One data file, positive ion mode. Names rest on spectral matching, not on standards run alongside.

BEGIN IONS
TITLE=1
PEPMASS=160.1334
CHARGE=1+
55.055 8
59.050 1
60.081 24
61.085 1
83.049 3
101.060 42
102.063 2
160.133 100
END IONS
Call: Fragments: 101.060 C5H9O2+, 60.081 C3H10N+, 55.055 C4H7+. Ion formula C8H18NO2+; adduct and structure open. Confidence 1.00. Retention 17 s.

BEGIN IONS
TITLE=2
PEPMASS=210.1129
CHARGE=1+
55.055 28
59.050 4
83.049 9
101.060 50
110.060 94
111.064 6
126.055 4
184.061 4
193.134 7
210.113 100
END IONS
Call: Peaks explained: 110.060 C6H8NO+, 101.060 C5H9O2+, 55.055 C4H7+. Ion formula C11H16NO3+; adduct and structure open. Confidence 0.99. Retention 31 s.
Possible structures for C11H15NO3 [M+H]+ (probability): 5-(4-methyl-2-oxo-1-pyridinyl)pentanoic acid, Cc1ccn(CCCCC(=O)O)c(=O)c1 6%; 5-(3-methyl-2-oxo-1-pyridinyl)pentanoic acid, Cc1cccn(CCCCC(=O)O)c1=O 4%; something else 90%

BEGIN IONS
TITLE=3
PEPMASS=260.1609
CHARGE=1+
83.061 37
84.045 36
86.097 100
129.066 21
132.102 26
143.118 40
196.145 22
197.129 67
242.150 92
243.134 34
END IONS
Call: Ion C11H22N3O4+, likely [M+H]+ of C11H21N3O4; structure open. Confidence 0.99. Retention 33 s.
Possible structures for C11H21N3O4 [M+H]+ (probability): Gln-Ile, CCC(C)C(NC(=O)C(N)CCC(N)=O)C(=O)O 10%; Gln-Leu, CC(C)CC(NC(=O)C(N)CCC(N)=O)C(=O)O 6%; something else 84%

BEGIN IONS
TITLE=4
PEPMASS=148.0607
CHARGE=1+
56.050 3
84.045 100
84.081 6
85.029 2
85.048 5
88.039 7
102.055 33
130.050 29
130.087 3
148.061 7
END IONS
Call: Losses: H2O (water) to 130.050, CH2O2 (formic acid (or H2O + CO)) to 102.055. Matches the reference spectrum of glutamic acid. Formula C5H9NO4, ion [M+H]+, structure NC(CCC(=O)O)C(=O)O. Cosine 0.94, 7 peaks. Retention 36 s.

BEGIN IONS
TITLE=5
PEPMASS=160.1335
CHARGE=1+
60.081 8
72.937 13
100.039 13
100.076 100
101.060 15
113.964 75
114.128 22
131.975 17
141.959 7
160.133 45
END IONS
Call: Ion formula C8H18NO2+; adduct and structure open. Confidence 1.00. Retention 40 s.

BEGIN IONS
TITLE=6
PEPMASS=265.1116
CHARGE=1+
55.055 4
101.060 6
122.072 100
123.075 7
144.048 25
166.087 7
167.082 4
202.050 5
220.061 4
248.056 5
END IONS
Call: Fragments: 144.048 C6H10NOS+, 122.072 C6H8N3+. Ion formula C12H17N4OS+; adduct and structure open. Confidence 1.00. Retention 41 s.

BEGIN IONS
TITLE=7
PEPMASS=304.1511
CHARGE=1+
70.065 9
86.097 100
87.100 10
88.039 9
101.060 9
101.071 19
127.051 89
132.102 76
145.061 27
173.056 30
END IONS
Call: Peaks explained: 173.056 C6H9N2O4+, 145.061 C5H9N2O3+, 132.102 C6H14NO2+, 127.051 C5H7N2O2+, 101.071 C4H9N2O+, 86.097 C5H12N+. Ion C12H22N3O6+, likely [M+H]+ of C12H21N3O6; structure open. Confidence 0.95. Retention 44 s.
Possible structures for C12H21N3O6 [M+H]+ (probability): Gly-Asp-Leu, CC(C)CC(NC(=O)C(CC(=O)O)NC(=O)CN)C(=O)O 11%; Gly-Asp-Ile, CCC(C)C(NC(=O)C(CC(=O)O)NC(=O)CN)C(=O)O 11%; something else 78%

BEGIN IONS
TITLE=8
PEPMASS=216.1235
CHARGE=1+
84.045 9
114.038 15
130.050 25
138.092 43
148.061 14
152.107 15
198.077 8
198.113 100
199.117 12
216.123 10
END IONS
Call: Assigned ions: 198.113 C10H16NO3+, 152.107 C9H14NO+, 148.061 C5H10NO4+, 138.092 C8H12NO+, 130.050 C5H8NO3+, 84.045 C4H6NO+. Ion formula C10H18NO4+; adduct and structure open. Confidence 1.00. Retention 45 s.

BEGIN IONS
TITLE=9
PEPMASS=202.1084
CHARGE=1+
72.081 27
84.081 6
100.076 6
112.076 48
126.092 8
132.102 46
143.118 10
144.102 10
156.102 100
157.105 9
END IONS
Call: Assigned ions: 156.102 C8H14NO2+, 112.076 C6H10NO+. Ion C9H16NO4+, likely [M+H]+ of C9H15NO4; structure open. Likely class: Carboxylic acids and derivatives. Confidence 0.92. Retention 48 s.

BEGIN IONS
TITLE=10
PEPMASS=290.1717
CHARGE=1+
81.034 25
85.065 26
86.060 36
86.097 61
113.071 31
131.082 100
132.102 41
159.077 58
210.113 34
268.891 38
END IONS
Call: Ion C12H24N3O5+, likely [M+H]+ of C12H23N3O5; structure open. Confidence 0.97. Retention 48 s.

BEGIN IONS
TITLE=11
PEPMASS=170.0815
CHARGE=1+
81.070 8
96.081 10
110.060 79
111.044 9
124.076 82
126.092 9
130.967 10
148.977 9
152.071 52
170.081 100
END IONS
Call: Main product ions: 152.071 C8H10NO2+, 124.076 C7H10NO+, 110.060 C6H8NO+, 96.081 C6H10N+. Ion formula C8H12NO3+; adduct and structure open. Confidence 0.99. Retention 51 s.

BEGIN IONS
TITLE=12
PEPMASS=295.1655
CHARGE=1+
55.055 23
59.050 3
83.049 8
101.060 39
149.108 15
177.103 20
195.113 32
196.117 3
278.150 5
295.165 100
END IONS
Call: Peaks explained: 195.113 C10H15N2O2+, 177.103 C10H13N2O+, 149.108 C9H13N2+, 101.060 C5H9O2+, 83.049 C5H7O+, 55.055 C4H7+. Ion formula C15H23N2O4+; adduct and structure open. Confidence 0.95. Retention 53 s.

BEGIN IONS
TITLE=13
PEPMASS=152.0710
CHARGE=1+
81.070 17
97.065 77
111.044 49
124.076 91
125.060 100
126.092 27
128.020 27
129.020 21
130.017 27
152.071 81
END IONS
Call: Peaks explained: 125.060 C7H9O2+, 124.076 C7H10NO+, 111.044 C6H7O2+, 97.065 C6H9O+. Ion formula C8H10NO2+; adduct and structure open. Confidence 0.93. Retention 57 s.

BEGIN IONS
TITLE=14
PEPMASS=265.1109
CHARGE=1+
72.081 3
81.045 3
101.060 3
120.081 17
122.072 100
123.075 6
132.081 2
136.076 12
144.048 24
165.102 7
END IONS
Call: Ion formula C12H17N4OS+; adduct and structure open. Confidence 1.00. Retention 58 s.

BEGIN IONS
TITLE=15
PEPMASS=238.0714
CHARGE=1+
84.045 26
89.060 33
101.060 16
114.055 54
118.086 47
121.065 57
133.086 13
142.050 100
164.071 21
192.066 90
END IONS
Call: Assigned ions: 192.066 C10H10NO3+, 142.050 C6H8NO3+. Ion C11H12NO5+, likely [M+H]+ of C11H11NO5; structure open. Confidence 0.96. Retention 61 s.
Possible structures for C11H11NO5 [M+H]+ (probability): O=C(CN1C(=O)CCC1C(=O)O)c1ccco1 48%; something else 52%

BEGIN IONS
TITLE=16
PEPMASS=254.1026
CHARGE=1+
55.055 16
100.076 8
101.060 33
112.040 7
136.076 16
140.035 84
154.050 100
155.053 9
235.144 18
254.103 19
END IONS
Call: Fragments: 154.050 C7H8NO3+, 140.035 C6H6NO3+. Ion formula C12H16NO5+; adduct and structure open. Confidence 0.99. Retention 67 s.

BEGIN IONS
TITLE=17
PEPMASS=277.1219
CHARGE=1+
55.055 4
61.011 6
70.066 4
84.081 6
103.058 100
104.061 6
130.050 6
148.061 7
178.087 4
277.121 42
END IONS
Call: Fragment formulas: 148.061 C5H10NO4+, 103.058 C5H11S+, 61.011 C2H5S+. Ion C11H21N2O4S+; neutral C11H20N2O4S, RDBE 3; structure open. Retention 69 s.

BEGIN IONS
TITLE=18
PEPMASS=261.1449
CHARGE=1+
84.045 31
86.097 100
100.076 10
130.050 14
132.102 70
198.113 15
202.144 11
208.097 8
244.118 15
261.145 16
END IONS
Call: Assigned ions: 244.118 C11H18NO5+, 198.113 C10H16NO3+, 132.102 C6H14NO2+, 130.050 C5H8NO3+, 86.097 C5H12N+, 84.045 C4H6NO+. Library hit: gamma-Glutamylleucine; C11H20N2O5; [M+H]+; CC(C)CC(NC(=O)CCC(N)C(=O)O)C(=O)O. Stereochemistry is not determined. Retention 70 s.

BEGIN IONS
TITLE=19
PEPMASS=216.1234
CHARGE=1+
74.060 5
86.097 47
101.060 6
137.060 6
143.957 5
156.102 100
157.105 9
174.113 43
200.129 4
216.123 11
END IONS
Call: Peaks explained: 174.113 C8H16NO3+, 156.102 C8H14NO2+, 101.060 C5H9O2+, 86.097 C5H12N+. Ion formula C10H18NO4+; adduct and structure open. Confidence 1.00. Retention 71 s.

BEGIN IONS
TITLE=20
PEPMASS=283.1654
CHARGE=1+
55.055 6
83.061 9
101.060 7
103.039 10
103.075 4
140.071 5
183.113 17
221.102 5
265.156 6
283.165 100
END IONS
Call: Peaks explained: 265.156 C14H21N2O3+, 183.113 C9H15N2O2+, 103.039 C4H7O3+, 101.060 C5H9O2+, 83.061 C4H7N2+, 55.055 C4H7+. Best ion formula, uncertain: C14H23N2O4+. Confidence 0.59. Retention 76 s.

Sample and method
Organism: Homo sapiens
Instrument: Q Exactive
Sample metadata: treatment: vegan diet; method: Q Exactive, C18 reverse phase, positive mode; extract: methanol-water (1:1); material form: lyophilized; material: feces
Dataset: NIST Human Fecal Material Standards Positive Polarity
